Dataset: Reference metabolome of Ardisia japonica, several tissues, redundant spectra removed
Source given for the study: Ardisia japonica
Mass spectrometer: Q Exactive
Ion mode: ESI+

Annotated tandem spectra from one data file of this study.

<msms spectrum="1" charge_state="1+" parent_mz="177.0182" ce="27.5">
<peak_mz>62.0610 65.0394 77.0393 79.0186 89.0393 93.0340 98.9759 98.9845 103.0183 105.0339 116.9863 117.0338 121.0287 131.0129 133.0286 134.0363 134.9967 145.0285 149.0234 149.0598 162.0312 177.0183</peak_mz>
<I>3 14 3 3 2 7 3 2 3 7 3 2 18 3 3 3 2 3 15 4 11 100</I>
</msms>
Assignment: Ion formula C9H5O4+; adduct and structure open.
Ranked candidates for C9H4O4 [M+H]+: cyclohepta[c]furan-1,3,5-trione, O=C1OC(=O)c2cc(=O)cccc21 8% | Cc1cc2oc1c1c2C(=O)OC1=O 5% | chromene-2,6,7-trione, O=C1C=c2ccc(=O)oc2=CC1=O 5% | chromene-2,5,8-trione, O=C1C=CC(=O)c2oc(=O)ccc21 3% | other 79%
Peaks: 77.0393 C6H5+ loss of C3O4 | 79.0186 C5H3O+ loss of C4H2O3 | 89.0393 C7H5+ loss of C2O4 | 93.0340 C6H5O+ loss of C3O3 | 105.0339 C7H5O+ loss of C2O3 | 121.0287 C7H5O2+ loss of C2O2 | 133.0286 C8H5O2+ loss of CO2 | 149.0234 C8H5O3+ loss of CO | 177.0183 precursor

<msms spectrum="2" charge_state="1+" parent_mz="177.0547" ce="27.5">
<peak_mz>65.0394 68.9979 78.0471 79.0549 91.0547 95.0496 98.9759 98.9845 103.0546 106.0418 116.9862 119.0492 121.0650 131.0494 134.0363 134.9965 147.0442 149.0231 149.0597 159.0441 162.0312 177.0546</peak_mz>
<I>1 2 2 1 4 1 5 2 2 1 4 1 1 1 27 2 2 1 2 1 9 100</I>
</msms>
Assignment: Ion formula C10H9O3+; adduct and structure open.
Peaks: 65.0394 C5H5+ | 68.9979 C3HO2+ | 91.0547 C7H7+ loss of C3H2O3 | 95.0496 C6H7O+ loss of C4H2O2 | 103.0546 C8H7+ loss of C2H2O3 | 119.0492 C8H7O+ loss of C2H2O2 | 121.0650 C8H9O+ loss of C2O2 | 131.0494 C9H7O+ loss of CH2O2 | 134.0363 C8H6O2+• | 147.0442 C9H7O2+ loss of CH2O | 149.0597 C9H9O2+ loss of CO | 162.0312 C9H6O3+• | 177.0546 precursor

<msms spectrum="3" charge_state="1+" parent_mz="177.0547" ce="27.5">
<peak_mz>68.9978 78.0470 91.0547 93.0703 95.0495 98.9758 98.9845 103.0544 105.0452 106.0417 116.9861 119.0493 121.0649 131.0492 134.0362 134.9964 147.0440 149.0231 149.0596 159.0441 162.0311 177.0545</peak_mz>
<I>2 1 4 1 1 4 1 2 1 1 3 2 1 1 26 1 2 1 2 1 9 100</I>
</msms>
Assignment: Ion formula C10H9O3+; adduct and structure open.
Peaks: 68.9978 C3HO2+ | 91.0547 C7H7+ loss of C3H2O3 | 95.0495 C6H7O+ loss of C4H2O2 | 103.0544 C8H7+ loss of C2H2O3 | 119.0493 C8H7O+ loss of C2H2O2 | 121.0649 C8H9O+ loss of C2O2 | 131.0492 C9H7O+ loss of CH2O2 | 134.0362 C8H6O2+• | 147.0440 C9H7O2+ loss of CH2O | 149.0596 C9H9O2+ loss of CO | 159.0441 C10H7O2+ loss of H2O | 162.0311 C9H6O3+• | 177.0545 precursor

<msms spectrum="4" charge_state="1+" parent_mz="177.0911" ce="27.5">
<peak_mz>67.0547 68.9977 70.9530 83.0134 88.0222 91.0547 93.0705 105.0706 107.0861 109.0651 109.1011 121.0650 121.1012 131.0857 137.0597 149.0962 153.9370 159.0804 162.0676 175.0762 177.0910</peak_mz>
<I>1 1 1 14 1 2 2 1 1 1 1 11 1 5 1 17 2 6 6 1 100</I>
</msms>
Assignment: Ion formula C11H13O2+; adduct and structure open.
Peaks: 67.0547 C5H7+ | 68.9977 C3HO2+ | 83.0134 C4H3O2+ loss of C7H10 | 91.0547 C7H7+ loss of C4H6O2 | 93.0705 C7H9+ loss of C4H4O2 | 105.0706 C8H9+ loss of C3H4O2 | 107.0861 C8H11+ loss of C3H2O2 | 109.0651 C7H9O+ loss of C4H4O | 121.0650 C8H9O+ loss of C3H4O | 121.1012 C9H13+ loss of C2O2 | 131.0857 C10H11+ loss of CH2O2 | 137.0597 C8H9O2+ loss of C3H4 | 149.0962 C10H13O+ loss of CO | 159.0804 C11H11O+ loss of H2O | 162.0676 C10H10O2+• | 177.0910 precursor

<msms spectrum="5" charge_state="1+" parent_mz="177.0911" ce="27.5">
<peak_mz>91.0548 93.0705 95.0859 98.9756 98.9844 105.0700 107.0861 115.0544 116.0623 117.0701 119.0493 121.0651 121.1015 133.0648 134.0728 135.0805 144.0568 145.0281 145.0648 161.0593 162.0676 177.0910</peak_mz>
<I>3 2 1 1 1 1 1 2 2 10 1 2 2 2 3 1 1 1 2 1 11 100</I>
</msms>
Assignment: Ion formula C11H13O2+; adduct and structure open.
Peaks: 91.0548 C7H7+ loss of C4H6O2 | 93.0705 C7H9+ loss of C4H4O2 | 95.0859 C7H11+ loss of C4H2O2 | 105.0700 C8H9+ loss of C3H4O2 | 107.0861 C8H11+ loss of C3H2O2 | 115.0544 C9H7+ loss of C2H6O2 | 116.0623 C9H8+• | 117.0701 C9H9+ loss of C2H4O2 | 119.0493 C8H7O+ loss of C3H6O | 121.0651 C8H9O+ loss of C3H4O | 121.1015 C9H13+ loss of C2O2 | 133.0648 C9H9O+ loss of C2H4O | 134.0728 C9H10O+• | 135.0805 C9H11O+ loss of C2H2O | 144.0568 C10H8O+• | 145.0648 C10H9O+ loss of CH4O | 161.0593 C10H9O2+ loss of CH4 | 162.0676 C10H10O2+• | 177.0910 precursor

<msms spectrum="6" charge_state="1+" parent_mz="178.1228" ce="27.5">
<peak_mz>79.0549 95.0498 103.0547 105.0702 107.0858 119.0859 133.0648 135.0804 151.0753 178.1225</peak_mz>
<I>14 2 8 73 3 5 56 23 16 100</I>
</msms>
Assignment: Ion formula C11H16NO+; adduct and structure open.
Peaks: 79.0549 C6H7+ loss of C5H9NO | 103.0547 C8H7+ loss of C3H9NO | 105.0702 C8H9+ loss of C3H7NO | 107.0858 C8H11+ loss of C3H5NO | 119.0859 C9H11+ loss of C2H5NO | 133.0648 C9H9O+ loss of C2H7N | 135.0804 C9H11O+ loss of C2H5N | 178.1225 precursor

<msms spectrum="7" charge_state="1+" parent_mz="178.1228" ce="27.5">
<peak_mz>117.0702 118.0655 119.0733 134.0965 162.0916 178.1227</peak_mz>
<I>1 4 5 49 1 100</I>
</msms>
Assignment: C11H16NO+; most likely C11H15NO as [M+H]+. No structure assigned.
Peaks: 118.0655 C8H8N+ loss of C3H8O | 119.0733 C8H9N+• | 134.0965 C9H12N+ loss of C2H4O | 178.1227 precursor

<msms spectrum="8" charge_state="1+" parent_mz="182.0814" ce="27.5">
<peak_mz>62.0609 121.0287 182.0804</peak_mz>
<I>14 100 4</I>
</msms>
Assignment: C9H12NO3+; most likely C9H11NO3 as [M+H]+. No structure assigned.
Ranked candidates for C9H11NO3 [M+H]+: 2-aminoethyl 2-hydroxybenzoate, NCCOC(=O)c1ccccc1O 18% | 2-hydroxy-N-(2-hydroxyethyl)benzamide, O=C(NCCO)c1ccccc1O 13% | NCCOC(=O)c1ccc(O)cc1 (in silico) 3% | other 66%
Peaks: 62.0609 C2H8NO+ | 121.0287 C7H5O2+ loss of C2H7NO | 182.0804 precursor
